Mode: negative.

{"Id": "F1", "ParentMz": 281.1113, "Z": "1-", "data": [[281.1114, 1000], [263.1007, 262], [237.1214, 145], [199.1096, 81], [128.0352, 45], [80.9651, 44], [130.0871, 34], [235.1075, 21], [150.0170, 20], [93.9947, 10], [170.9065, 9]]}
The ion is C11H18N2NaO5-. Class: Carboxylic acids and derivatives. Another ion of the same compound would help confirm this. RT 3.2 min. Energy setting: 30.

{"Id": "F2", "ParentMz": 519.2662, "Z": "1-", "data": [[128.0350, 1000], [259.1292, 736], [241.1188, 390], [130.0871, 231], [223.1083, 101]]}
The ion is C22H39N4O10-. Class: Carboxylic acids and derivatives. RT 3.2 min. Energy setting: 30.

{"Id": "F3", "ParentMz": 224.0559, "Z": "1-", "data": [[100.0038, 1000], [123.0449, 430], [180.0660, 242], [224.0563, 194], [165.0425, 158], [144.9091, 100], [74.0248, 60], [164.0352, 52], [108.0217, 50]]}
Unknown. RT 3.2 min. Energy setting: 30.

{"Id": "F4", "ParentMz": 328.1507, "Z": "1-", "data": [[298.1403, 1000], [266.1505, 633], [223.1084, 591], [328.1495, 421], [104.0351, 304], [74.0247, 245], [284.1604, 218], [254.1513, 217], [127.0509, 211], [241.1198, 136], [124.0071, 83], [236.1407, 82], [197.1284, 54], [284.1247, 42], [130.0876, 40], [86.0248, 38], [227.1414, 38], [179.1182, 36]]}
Likely formula C14H23N3O6 ([M-H]-, ion C14H22N3O6-). RT 3.2 min. Energy setting: 30.

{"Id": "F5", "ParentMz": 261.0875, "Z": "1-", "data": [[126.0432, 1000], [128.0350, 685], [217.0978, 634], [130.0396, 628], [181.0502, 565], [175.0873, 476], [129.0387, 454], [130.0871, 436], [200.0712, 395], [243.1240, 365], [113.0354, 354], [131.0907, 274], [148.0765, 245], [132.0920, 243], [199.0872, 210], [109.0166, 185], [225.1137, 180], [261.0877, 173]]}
The ion is C13H13N2O4-. Class: Carboxylic acids and derivatives. RT 3.2 min. Energy setting: 30.

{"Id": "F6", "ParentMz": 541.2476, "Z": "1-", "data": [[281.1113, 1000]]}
The ion is C22H38N4NaO10-. Another ion of the same compound would help confirm this. RT 3.2 min. Energy setting: 30.

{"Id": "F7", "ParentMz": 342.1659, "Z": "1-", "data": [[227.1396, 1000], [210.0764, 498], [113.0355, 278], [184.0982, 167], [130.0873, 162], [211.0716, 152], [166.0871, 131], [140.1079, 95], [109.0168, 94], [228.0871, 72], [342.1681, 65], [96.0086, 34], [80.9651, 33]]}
Likely formula C15H25N3O6 ([M-H]-, ion C15H24N3O6-). RT 3.2 min. Energy setting: 30.
Chance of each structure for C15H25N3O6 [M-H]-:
  0.08 Asp-Pro-Ile, CCC(C)C(NC(=O)C1CCCN1C(=O)C(N)CC(=O)O)C(=O)O
  0.07 Asp-Pro-Leu, CC(C)CC(NC(=O)C1CCCN1C(=O)C(N)CC(=O)O)C(=O)O
  0.85 other

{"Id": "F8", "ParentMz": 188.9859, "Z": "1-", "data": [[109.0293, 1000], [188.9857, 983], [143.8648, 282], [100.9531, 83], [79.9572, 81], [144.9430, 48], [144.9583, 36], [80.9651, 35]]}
Likely formula C6H6O5S ([M-H]-, ion C6H5O5S-). RT 3.2 min. Energy setting: 30.
Chance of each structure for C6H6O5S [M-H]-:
  0.32 Pyrocatechol sulfate, O=S(=O)(O)Oc1ccccc1O
  0.06 Quinol sulfate, O=S(=O)(O)Oc1ccc(O)cc1
  0.04 1-hydroxy-4-oxocyclohexa-2,5-diene-1-sulfonic acid, O=C1C=CC(O)(S(=O)(=O)O)C=C1
  0.58 other

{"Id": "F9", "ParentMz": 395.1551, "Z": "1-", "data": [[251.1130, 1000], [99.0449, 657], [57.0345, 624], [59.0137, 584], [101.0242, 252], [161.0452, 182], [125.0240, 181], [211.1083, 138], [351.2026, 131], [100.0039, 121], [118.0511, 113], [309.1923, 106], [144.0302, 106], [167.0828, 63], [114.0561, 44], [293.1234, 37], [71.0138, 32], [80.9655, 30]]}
Likely formula C16H28O11 ([M-H]-, ion C16H27O11-). RT 3.2 min. Energy setting: 30.
Chance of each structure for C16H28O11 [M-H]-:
  0.12 CC(O)C(C)OC1OC(COC(=O)CC(C)(O)CC(=O)O)C(O)C(O)C1O (in silico)
  0.88 other

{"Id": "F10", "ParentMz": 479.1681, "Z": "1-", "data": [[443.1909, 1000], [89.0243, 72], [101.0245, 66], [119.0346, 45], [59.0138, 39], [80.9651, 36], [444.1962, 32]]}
Likely formula C21H32O10 ([M+Cl]-, ion C21H32ClO10-). Class: Prenol lipids. Another ion of the same compound would help confirm this. RT 3.2 min. Energy setting: 30.

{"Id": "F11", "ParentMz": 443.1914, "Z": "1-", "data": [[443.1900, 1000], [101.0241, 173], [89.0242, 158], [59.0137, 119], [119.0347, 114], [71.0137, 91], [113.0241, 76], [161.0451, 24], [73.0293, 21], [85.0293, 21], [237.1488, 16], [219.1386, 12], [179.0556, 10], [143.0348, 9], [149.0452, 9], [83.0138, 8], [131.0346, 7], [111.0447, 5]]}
Fragments: 119.0347 C4H7O4-, 113.0241 C5H5O3-, 101.0241 C4H5O3-, 89.0242 C3H5O3-, 71.0137 C3H3O2-, 59.0137 C2H3O2-. The ion is C21H31O10-. Class: Prenol lipids. RT 3.2 min. Energy setting: 30.

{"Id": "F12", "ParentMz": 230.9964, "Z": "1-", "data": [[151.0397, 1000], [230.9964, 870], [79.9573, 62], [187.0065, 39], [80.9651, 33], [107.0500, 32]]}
Likely formula C8H8O6S ([M-H]-, ion C8H7O6S-). RT 3.2 min. Energy setting: 30.
Chance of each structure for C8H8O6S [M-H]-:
  0.35 2-[4-(sulfooxy)phenyl]acetic acid, O=C(O)Cc1ccc(OS(=O)(=O)O)cc1
  0.04 3-Hydroxyphenylaceitic acid sulfate, O=C(O)Cc1cccc(OS(=O)(=O)O)c1
  0.61 other

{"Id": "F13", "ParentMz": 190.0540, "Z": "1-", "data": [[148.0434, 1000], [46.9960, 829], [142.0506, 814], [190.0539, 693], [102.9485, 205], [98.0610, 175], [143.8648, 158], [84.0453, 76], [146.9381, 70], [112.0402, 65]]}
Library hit: N-acetyl-dl-methionine; C7H13NO3S; [M-H]-; C(=O)(O)C(CCSC)N=C(C)O. Belongs to Organic acids and derivatives > Carboxylic acids and derivatives. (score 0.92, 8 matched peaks). RT 3.2 min. Energy setting: 30.

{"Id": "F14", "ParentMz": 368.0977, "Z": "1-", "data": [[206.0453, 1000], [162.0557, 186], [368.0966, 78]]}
Likely formula C16H19NO9 ([M-H]-, ion C16H18NO9-). RT 3.1 min. Energy setting: 30.

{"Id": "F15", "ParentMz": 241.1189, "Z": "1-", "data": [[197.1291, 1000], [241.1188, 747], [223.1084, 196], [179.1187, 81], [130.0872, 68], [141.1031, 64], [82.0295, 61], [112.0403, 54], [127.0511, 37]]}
The ion is C11H17N2O4-. Class: Carboxylic acids and derivatives. RT 3.2 min. Energy setting: 30.

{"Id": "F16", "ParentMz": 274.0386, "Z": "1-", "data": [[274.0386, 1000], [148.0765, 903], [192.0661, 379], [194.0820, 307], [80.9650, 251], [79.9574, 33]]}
Peaks explained: 194.0820 C10H12NO3-, 192.0661 C10H10NO3-, 148.0765 C9H10NO-, 80.9650 HO3S-. The ion is C10H12NO6S-. Class: Carboxylic acids and derivatives. RT 3.2 min. Energy setting: 30.

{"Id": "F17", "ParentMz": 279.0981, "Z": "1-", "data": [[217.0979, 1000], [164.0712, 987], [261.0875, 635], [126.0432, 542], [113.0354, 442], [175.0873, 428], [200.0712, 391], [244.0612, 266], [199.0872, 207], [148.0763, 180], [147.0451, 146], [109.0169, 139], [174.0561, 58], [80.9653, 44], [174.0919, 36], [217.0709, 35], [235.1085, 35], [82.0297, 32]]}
Asp-Phe, C13H16N2O5, [M-H]-, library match (level 2). SMILES NC(CC(=O)O)C(=O)NC(Cc1ccccc1)C(=O)O. Class: Organic acids and derivatives / Carboxylic acids and derivatives. RT 3.2 min. Energy setting: 30.

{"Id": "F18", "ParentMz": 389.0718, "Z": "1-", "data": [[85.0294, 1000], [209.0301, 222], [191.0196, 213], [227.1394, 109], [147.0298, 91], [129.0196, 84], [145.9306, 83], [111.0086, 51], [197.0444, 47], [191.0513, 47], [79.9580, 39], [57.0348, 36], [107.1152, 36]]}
Likely formula C15H18O12 ([M-H]-, ion C15H17O12-). Class: Organooxygen compounds. RT 3.2 min. Energy setting: 30.
Chance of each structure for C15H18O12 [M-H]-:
  0.21 COc1cc(C(=O)OC(C(=O)O)C(O)C(O)C(O)C(=O)O)cc(OC)c1O (in silico)
  0.79 other

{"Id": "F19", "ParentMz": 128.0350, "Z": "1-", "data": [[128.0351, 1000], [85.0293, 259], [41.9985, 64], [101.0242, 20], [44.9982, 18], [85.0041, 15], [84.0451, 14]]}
The ion is C5H6NO3-. Possibly formed in the source. RT 3.2 min. Energy setting: 30.

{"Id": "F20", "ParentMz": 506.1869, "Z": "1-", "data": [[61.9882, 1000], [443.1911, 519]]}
Formula only (level 4): ion C21H32NO13-; adduct uncertain. RT 3.2 min. Energy setting: 30.

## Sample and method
Organism or sample type: Mus musculus
Acquired on: Thermo Orbitrap Exploris 120
Preparation in this study: Ileal contents extracted with 80% methanol-water by vortex and ultrasonication at low temperature; ACQUITY UPLC HSS T3 column; Thermo Orbitrap Exploris 120, DDA, positive and negative HESI modes; QC injected periodically.
This injection: material: ileal contents; treatment: sodium fluoride (gavage); time: 8 weeks; dose: 24 mg/kg; strain: C57BL/6J; extract: 80% methanol-water
Dataset: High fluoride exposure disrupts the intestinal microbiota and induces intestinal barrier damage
